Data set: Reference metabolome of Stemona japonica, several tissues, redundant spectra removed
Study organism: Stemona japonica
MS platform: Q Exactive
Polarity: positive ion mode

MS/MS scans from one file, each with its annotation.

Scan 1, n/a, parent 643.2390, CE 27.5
m/z 181.050: 100 C9H9O4+; 191.070: 86 C11H11O3+; 167.070: 52 C9H11O3+; 151.075: 45 C9H11O2+; 611.250: 33; 204.066: 30; 163.076: 21 C10H11O2+; 191.107: 21 C12H15O2+; 263.092: 18 C14H15O5+; 131.049: 17 C9H7O+; 172.039: 17; 103.055: 16 C8H7+; 225.076: 14 C11H13O5+; 427.322: 14; 458.171: 12 C28H26O6+•; 357.141: 12 C13H25O11+; 399.156: 12; 385.128: 11 C21H21O7+; 417.155: 11 C22H25O8+; 148.052: 10; 153.054: 10 C8H9O3+; 161.060: 9 C10H9O2+
Call: C33H39O13+; most likely C33H38O13 as [M+H]+. No structure assigned. Likely class: Furanoid lignans. Confidence 0.93.

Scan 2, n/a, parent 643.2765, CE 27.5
m/z 611.250: 100 C34H35N4O7+; 204.066: 34 C11H10NO3+; 458.171: 30 C26H24N3O5+; 325.118: 23 C18H17N2O4+; 399.158: 22; 172.039: 21 C10H6NO2+; 416.160: 17 C24H22N3O4+; 269.129: 16 C16H17N2O2+; 287.139: 16 C16H19N2O3+; 190.050: 16 C10H8NO3+; 398.150: 15 C24H20N3O3+; 357.144: 11 C19H21N2O5+; 227.118: 11 C14H15N2O+; 446.171: 11 C25H24N3O5+; 166.086: 10 C9H12NO2+; 593.240: 10 C34H33N4O6+; 108.081: 9; 225.102: 8; 612.251: 8; 490.196: 8 C27H28N3O6+; 136.076: 8 C8H10NO+; 138.091: 7 C8H12NO+
Call: Ep-PxB-6, C35H38N4O8, [M+H]+, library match (level 2). SMILES C=CC1=C(C)C(=Cc2[nH]c(C3c4[nH]c(Cc5[nH]c(C=O)c(C)c5CCO)c(C)c4C(=O)C3C(=O)OC)c(CCC(=O)O)c2C)NC1=O

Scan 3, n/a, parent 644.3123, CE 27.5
m/z 285.170: 100 C15H25O5+; 81.034: 26 C5H5O+; 193.122: 22 C12H17O2+; 211.133: 16 C12H19O3+; 85.029: 15 C4H5O2+; 95.050: 9 C6H7O+; 83.086: 9 C6H11+; 91.055: 8 C7H7+; 81.071: 8 C6H9+; 79.055: 7 C6H7+; 105.070: 7 C8H9+; 67.055: 7 C5H7+; 61.029: 6 C2H5O2+; 267.159: 6 C15H23O4+; 175.112: 6 C12H15O+; 147.117: 6 C11H15+; 119.086: 5 C9H11+; 157.101: 5 C12H13+; 83.050: 5 C5H7O+; 91.040: 5 C3H7O3+; 93.070: 5 C7H9+; 55.055: 5 C4H7+
Call: C27H50NO16+; most likely C27H46O16 as [M+NH4]+. No structure assigned. Confidence 0.99.

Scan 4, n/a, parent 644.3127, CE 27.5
m/z 135.117: 100 C10H15+; 93.070: 92 C7H9+; 107.086: 53 C8H11+; 85.065: 29 C5H9O+; 91.055: 18 C7H7+; 85.029: 17 C4H5O2+; 97.029: 10 C5H5O2+; 69.034: 9 C4H5O+; 81.070: 9 C6H9+; 133.049: 9 C5H9O4+; 115.039: 8 C5H7O3+; 73.029: 8 C3H5O2+; 145.049: 8 C6H9O4+; 295.102: 7 C11H19O9+; 79.055: 7 C6H7+; 137.132: 6 C10H17+; 127.039: 6 C6H7O3+; 95.050: 5 C6H7O+; 95.086: 5 C7H11+; 70.066: 5; 105.070: 4 C8H9+; 259.083: 4
Call: C27H50NO16+; most likely C27H46O16 as [M+NH4]+. No structure assigned. Confidence 0.97.

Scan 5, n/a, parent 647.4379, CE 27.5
m/z 86.097: 100 C5H12N+; 74.061: 36 C3H8NO+; 267.134: 26 C13H19N2O4+; 120.081: 20 C8H10N+; 381.312: 15 C22H41N2O3+; 166.086: 11 C9H12NO2+; 629.425: 8; 56.050: 6 C3H6N+; 187.144: 6 C9H19N2O2+; 482.359: 5 C26H48N3O5+; 215.139: 5 C10H19N2O3+; 62.061: 5 C2H8NO+; 362.206: 4; 324.289: 4 C20H38NO2+; 152.107: 4; 436.353: 3; 58.066: 3; 464.348: 3; 221.128: 2; 142.123: 2
Call: C35H59N4O7+; most likely C35H58N4O7 as [M+H]+. No structure assigned. Likely class: Polypeptides. Confidence 0.99.

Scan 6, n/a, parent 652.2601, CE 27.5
m/z 175.075: 100 C11H11O2+; 85.029: 86 C4H5O2+; 137.060: 85 C8H9O2+; 145.050: 63 C6H9O4+; 115.039: 58 C5H7O3+; 127.039: 44 C6H7O3+; 187.075: 35 C12H11O2+; 235.097: 35 C13H15O4+; 97.029: 33 C5H5O2+; 69.034: 26 C4H5O+; 205.086: 24 C12H13O3+; 81.034: 21 C5H5O+; 133.050: 20 C5H9O4+; 341.138: 19 C20H21O5+; 259.081: 17 C11H15O7+; 87.045: 17 C4H7O2+; 160.052: 12 C10H8O2+•; 109.029: 12 C6H5O2+; 205.047: 11; 143.049: 10 C10H7O+; 189.091: 10 C12H13O2+; 277.091: 9 C11H17O8+
Call: C31H42NO14+; most likely C31H38O14 as [M+NH4]+. No structure assigned. Confidence 0.99.

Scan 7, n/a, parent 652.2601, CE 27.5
m/z 137.060: 100 C8H9O2+; 175.075: 66 C11H11O2+; 85.029: 48 C4H5O2+; 145.050: 34 C6H9O4+; 311.128: 30 C19H19O4+; 115.039: 29 C5H7O3+; 187.075: 26 C12H11O2+; 127.039: 25 C6H7O3+; 235.096: 19 C13H15O4+; 97.029: 18 C5H5O2+; 69.034: 16 C4H5O+; 81.034: 14 C5H5O+; 251.107: 14 C17H15O2+; 341.138: 14 C20H21O5+; 205.086: 13 C12H13O3+; 259.080: 11 C11H15O7+; 323.128: 10 C20H19O4+; 109.029: 10 C6H5O2+; 279.102: 10 C18H15O3+; 87.045: 10 C4H7O2+; 133.050: 9 C5H9O4+; 160.052: 9
Call: C31H42NO14+; most likely C31H38O14 as [M+NH4]+. No structure assigned. Confidence 1.00.

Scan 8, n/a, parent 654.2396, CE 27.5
m/z 175.075: 100 C11H11O2+; 137.060: 93 C8H9O2+; 205.086: 89 C12H13O3+; 235.096: 58 C13H15O4+; 85.029: 56 C4H5O2+; 371.149: 53 C21H23O6+; 167.070: 51 C9H11O3+; 265.107: 50 C14H17O5+; 173.060: 49 C11H9O2+; 187.075: 44 C12H11O2+; 127.039: 43 C6H7O3+; 217.086: 40 C13H13O3+; 81.034: 28 C5H5O+; 97.029: 27 C5H5O2+; 353.138: 26 C21H21O5+; 109.029: 25 C6H5O2+; 145.065: 24 C10H9O+; 145.050: 21 C6H9O4+; 87.008: 21 C3H3O3+; 69.034: 19 C4H5O+; 190.062: 19 C11H10O3+•; 341.138: 19 C20H21O5+
Call: C30H40NO15+; most likely C30H36O15 as [M+NH4]+. No structure assigned. Likely class: Lignan glycosides. Confidence 1.00.

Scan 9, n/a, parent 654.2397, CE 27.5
m/z 167.070: 100 C9H11O3+; 341.138: 40 C20H21O5+; 175.075: 19 C11H11O2+; 353.138: 17 C21H21O5+; 187.075: 16 C12H11O2+; 85.029: 12 C4H5O2+; 281.117: 8 C18H17O3+; 309.112: 8 C19H17O4+; 191.070: 8 C11H11O3+; 127.039: 8 C6H7O3+; 107.049: 8 C7H7O+; 161.060: 8 C10H9O2+; 129.070: 7 C10H9+; 371.149: 6 C21H23O6+; 69.034: 6 C4H5O+; 199.075: 6 C13H11O2+; 81.034: 6 C5H5O+; 179.070: 6 C10H11O3+; 97.029: 6 C5H5O2+; 109.029: 5 C6H5O2+; 91.055: 5 C7H7+; 133.065: 5 C9H9O+
Call: C30H40NO15+; most likely C30H36O15 as [M+NH4]+. No structure assigned. Likely class: 2-arylbenzofuran flavonoids. Confidence 0.99.

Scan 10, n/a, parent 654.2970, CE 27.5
m/z 227.164: 100 C13H23O3+; 209.154: 82 C13H21O2+; 133.101: 43 C10H13+; 191.143: 41 C13H19O+; 109.065: 32 C7H9O+; 147.117: 28 C11H15+; 173.133: 26 C13H17+; 85.029: 19 C4H5O2+; 97.065: 18 C6H9O+; 121.101: 15 C9H13+; 153.091: 14 C9H13O2+; 107.086: 13 C8H11+; 127.039: 13 C6H7O3+; 105.070: 12 C8H9+; 95.050: 12 C6H7O+; 81.071: 9 C6H9+; 109.102: 9 C8H13+; 69.034: 9 C4H5O+; 105.019: 9 C3H5O4+; 115.076: 9 C6H11O2+; 131.086: 8 C10H11+; 165.128: 8 C11H17O+
Call: C28H48NO16+; most likely C28H44O16 as [M+NH4]+. No structure assigned. Confidence 0.96.

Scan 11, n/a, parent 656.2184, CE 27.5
m/z 137.060: 100 C8H9O2+; 191.070: 94 C11H11O3+; 201.054: 56 C12H9O3+; 85.029: 37 C4H5O2+; 162.068: 31 C10H10O2+•; 233.081: 30 C13H13O4+; 147.044: 27 C9H7O2+; 379.102: 27 C18H19O9+; 177.055: 24 C10H9O3+; 161.060: 24 C10H9O2+; 127.039: 24 C6H7O3+; 119.049: 23 C8H7O+; 97.029: 23 C5H5O2+; 91.055: 22 C7H7+; 131.049: 22 C9H7O+; 219.065: 22 C12H11O4+; 325.107: 21 C19H17O5+; 149.060: 20 C9H9O2+; 203.070: 20 C12H11O3+; 343.117: 19 C19H19O6+; 163.075: 19 C10H11O2+; 133.028: 19 C8H5O2+
Call: C29H38NO16+; most likely C29H34O16 as [M+NH4]+. No structure assigned. Confidence 0.99.

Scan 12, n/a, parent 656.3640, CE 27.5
m/z 209.154: 100 C13H21O2+; 109.102: 60 C8H13+; 133.101: 52 C10H13+; 145.101: 50 C11H13+; 81.071: 48 C6H9+; 105.070: 44 C8H9+; 107.086: 43 C8H11+; 95.050: 39 C6H7O+; 109.065: 37 C7H9O+; 121.101: 36 C9H13+; 413.181: 36 C20H29O9+; 187.112: 35 C13H15O+; 143.070: 33 C7H11O3+; 251.128: 32 C14H19O4+; 93.070: 32 C7H9+; 83.050: 31 C5H7O+; 233.117: 29 C14H17O3+; 173.133: 29 C13H17+; 191.143: 28 C13H19O+; 163.112: 28 C11H15O+; 215.107: 27 C14H15O2+; 125.060: 27 C7H9O2+
Call: C33H54NO12+; most likely C33H50O12 as [M+NH4]+. No structure assigned. Confidence 0.96.

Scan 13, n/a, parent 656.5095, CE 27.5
m/z 97.065: 100 C6H9O+; 313.273: 78 C19H37O3+; 69.071: 69 C5H9+; 81.071: 60 C6H9+; 67.055: 59 C5H7+; 57.071: 52 C4H9+; 507.405: 52 C31H55O5+; 79.055: 51 C6H7+; 95.086: 50 C7H11+; 115.076: 46 C6H11O2+; 93.070: 45 C7H9+; 71.086: 41 C5H11+; 91.055: 37 C7H7+; 273.185: 33 C18H25O2+; 71.050: 26 C4H7O+; 291.195: 23 C18H27O3+; 85.102: 21 C6H13+; 133.101: 21 C10H13+; 105.070: 21 C8H9+; 109.101: 21 C8H13+; 55.055: 21 C4H7+; 83.086: 21 C6H11+
Call: C37H70NO8+; most likely C37H66O8 as [M+NH4]+. No structure assigned. Likely class: Fatty Acyls. Confidence 0.99.
Possible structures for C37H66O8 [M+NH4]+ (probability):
CCCCCCCCCCCCCCCC(=O)OCC(O)COC(=O)CC=CCC1C(O)CC(O)C1C=CC(O)CCCCC (0.08)
Bullatalicin, CCCCCCCCCCC(O)C1CCC(C(O)CCC(O)C2CCC(CCCCCCCC(O)CC3=CC(C)OC3=O)O2)O1 (0.04)
something else (0.88)

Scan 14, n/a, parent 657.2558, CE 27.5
m/z 639.245: 100 C35H35N4O8+; 456.155: 47 C26H22N3O5+; 607.219: 34 C34H31N4O7+; 438.145: 30 C26H20N3O4+; 134.060: 24 C8H8NO+; 488.182: 20 C27H26N3O6+; 621.235: 18 C35H33N4O7+; 249.102: 13 C16H13N2O+; 368.140: 13 C23H18N3O2+; 277.097: 10 C17H13N2O2+; 410.150: 10 C25H20N3O3+; 611.249: 10 C34H35N4O7+; 396.134: 9 C24H18N3O3+; 412.168: 9; 384.171: 9 C24H22N3O2+; 106.065: 9 C7H8N+; 640.248: 9; 136.076: 8 C8H10NO+; 354.123: 8 C22H16N3O2+; 428.162: 8 C25H22N3O4+; 164.071: 8 C9H10NO2+; 356.139: 7 C22H18N3O2+
Call: C35H37N4O9+; most likely C35H36N4O9 as [M+H]+. No structure assigned. Likely class: Tetrapyrroles and derivatives. Confidence 0.98.

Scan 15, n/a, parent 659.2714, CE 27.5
m/z 609.235: 100 C34H33N4O7+; 287.139: 25 C16H19N2O3+; 581.239: 18 C33H33N4O6+; 458.171: 17 C26H24N3O5+; 399.158: 16 C26H23O4+; 146.060: 16 C9H8NO+; 227.118: 16 C14H15N2O+; 204.066: 16 C11H10NO3+; 269.128: 15 C16H17N2O2+; 323.102: 15 C18H15N2O4+; 172.040: 13 C10H6NO2+; 416.160: 11 C24H22N3O4+; 271.108: 11 C15H15N2O3+; 134.061: 10 C8H8NO+; 398.150: 10 C24H20N3O3+; 190.050: 9 C10H8NO3+; 225.102: 9 C14H13N2O+; 610.237: 9; 641.260: 9 C35H37N4O8+; 591.224: 8 C34H31N4O6+; 94.066: 7 C6H8N+; 297.122: 6
Call: C35H39N4O9+; most likely C35H38N4O9 as [M+H]+. No structure assigned. Likely class: Tetrapyrroles and derivatives. Confidence 0.98.

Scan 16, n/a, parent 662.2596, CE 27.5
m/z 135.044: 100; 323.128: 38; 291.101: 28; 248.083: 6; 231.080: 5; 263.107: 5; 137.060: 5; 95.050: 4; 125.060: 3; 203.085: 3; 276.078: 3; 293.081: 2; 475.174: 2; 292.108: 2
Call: Not annotated.

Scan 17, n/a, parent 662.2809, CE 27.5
m/z 209.081: 100 C11H13O4+; 191.070: 44 C11H11O3+; 181.050: 39 C9H9O4+; 167.070: 33 C9H11O3+; 149.060: 31 C9H9O2+; 177.055: 20 C10H9O3+; 121.065: 19 C8H9O+; 181.086: 17 C10H13O3+; 106.042: 15 C7H6O+•; 131.049: 11 C9H7O+; 417.155: 11 C22H25O8+; 163.075: 11 C10H11O2+; 103.055: 10 C8H7+; 263.091: 9 C14H15O5+; 93.034: 9 C6H5O+; 153.091: 9 C9H13O2+; 91.055: 8 C7H7+; 148.052: 7; 125.060: 7 C7H9O2+; 107.050: 6 C7H7O+; 385.128: 5 C21H21O7+; 153.055: 5 C8H9O3+
Call: C33H44NO13+; most likely C33H40O13 as [M+NH4]+. No structure assigned. Confidence 0.98.

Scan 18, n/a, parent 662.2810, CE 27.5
m/z 209.081: 100 C11H13O4+; 191.070: 44 C11H11O3+; 167.070: 39 C9H11O3+; 181.050: 37 C9H9O4+; 149.060: 30 C9H9O2+; 177.055: 22 C10H9O3+; 121.065: 19 C8H9O+; 181.086: 19 C10H13O3+; 106.042: 18 C7H6O+•; 131.049: 15 C9H7O+; 163.076: 12 C10H11O2+; 103.055: 11 C8H7+; 153.091: 11 C9H13O2+; 417.154: 10 C22H25O8+; 263.091: 9 C14H15O5+; 93.034: 8 C6H5O+; 385.125: 8; 91.055: 7 C7H7+; 105.070: 7 C8H9+; 125.060: 7 C7H9O2+; 148.052: 7; 107.050: 6 C7H7O+
Call: C33H44NO13+; most likely C33H40O13 as [M+NH4]+. No structure assigned. Confidence 0.98.

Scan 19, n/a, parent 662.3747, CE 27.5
m/z 321.242: 100 C20H33O3+; 275.237: 87 C19H31O+; 257.226: 55 C19H29+; 85.029: 51 C4H5O2+; 145.050: 18 C6H9O4+; 81.071: 15 C6H9+; 175.148: 14 C13H19+; 161.133: 14 C12H17+; 95.086: 13 C7H11+; 109.101: 13 C8H13+; 147.117: 13 C11H15+; 97.029: 12 C5H5O2+; 135.117: 12 C10H15+; 127.039: 11 C6H7O3+; 121.101: 10 C9H13+; 303.232: 10 C20H31O2+; 149.132: 10 C11H17+; 69.034: 9 C4H5O+; 119.086: 9 C9H11+; 107.086: 9 C8H11+; 285.221: 8 C20H29O+; 93.070: 8 C7H9+
Call: C32H56NO13+; most likely C32H52O13 as [M+NH4]+. No structure assigned. Confidence 0.96.

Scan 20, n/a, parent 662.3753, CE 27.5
m/z 465.285: 100 C26H41O7+; 447.275: 82; 255.159: 77 C14H23O4+; 81.034: 62 C5H5O+; 67.055: 50 C5H7+; 79.055: 48 C6H7+; 93.070: 47 C7H9+; 211.133: 46 C12H19O3+; 193.122: 42 C12H17O2+; 135.117: 40 C10H15+; 81.071: 34 C6H9+; 91.055: 33 C7H7+; 107.086: 31 C8H11+; 95.050: 28 C6H7O+; 285.170: 27 C15H25O5+; 267.159: 27 C15H23O4+; 83.086: 25 C6H11+; 55.055: 22 C4H7+; 105.070: 21 C8H9+; 119.086: 21 C9H11+; 57.034: 21 C3H5O+; 83.050: 21 C5H7O+
Call: C32H56NO13+; most likely C32H52O13 as [M+NH4]+. No structure assigned. Confidence 0.93.
